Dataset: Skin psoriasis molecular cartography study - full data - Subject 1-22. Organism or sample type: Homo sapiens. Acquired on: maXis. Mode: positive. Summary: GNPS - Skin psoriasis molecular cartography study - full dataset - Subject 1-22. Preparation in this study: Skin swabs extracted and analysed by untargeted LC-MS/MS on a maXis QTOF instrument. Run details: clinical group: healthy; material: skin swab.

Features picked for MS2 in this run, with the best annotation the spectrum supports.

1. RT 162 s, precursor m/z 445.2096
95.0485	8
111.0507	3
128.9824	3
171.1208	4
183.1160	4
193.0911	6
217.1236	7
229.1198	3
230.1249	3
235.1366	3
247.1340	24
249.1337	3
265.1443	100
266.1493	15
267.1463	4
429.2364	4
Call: C21H32O10, [M+H]+: CC(C=CC1(O)C2(C)COC1(C)CC(OC1OC(CO)C(O)C(O)C1O)C2)=CC(=O)O or an isomer (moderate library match). Compound class: Prenol lipids.
Assigned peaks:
- 217.1236 = C14H17O2+
- 247.1340 = C15H19O3+
- 265.1443 = C15H21O4+

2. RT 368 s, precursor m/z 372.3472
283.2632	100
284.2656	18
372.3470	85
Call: The ion is C22H46NO3+.
Assigned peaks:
- 283.2632 = C18H35O2+ (C4H11NO lost)
- 372.3470 = C22H46NO3+ precursor

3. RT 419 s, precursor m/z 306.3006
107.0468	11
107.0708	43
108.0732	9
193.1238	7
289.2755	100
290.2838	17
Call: The ion is C17H40NO3+. This ion alone may not settle the call.
Assigned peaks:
- 107.0708 = C4H11O3+
- 289.2755 = C17H37O3+ (NH3 lost)

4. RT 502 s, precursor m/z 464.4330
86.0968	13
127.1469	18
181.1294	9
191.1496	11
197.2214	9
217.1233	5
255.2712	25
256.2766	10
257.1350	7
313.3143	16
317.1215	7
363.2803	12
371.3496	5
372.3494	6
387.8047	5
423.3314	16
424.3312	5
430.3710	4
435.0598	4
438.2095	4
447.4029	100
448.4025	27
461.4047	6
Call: The ion is C26H58NO5+.
Assigned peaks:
- 127.1469 = C9H19+
- 371.3496 = C23H47O3+ (C3H11NO2 lost)
- 447.4029 = C26H55O5+ (NH3 lost)
- 448.4025 = C25H54NO5+ (CH4 lost)

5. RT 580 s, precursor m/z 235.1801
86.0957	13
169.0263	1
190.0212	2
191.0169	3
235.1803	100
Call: C14H23N2O+; most likely C14H22N2O as [M+H]+. No structure assigned.
Assigned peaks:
- 86.0957 = C5H12N+
- 235.1803 = C14H23N2O+ precursor
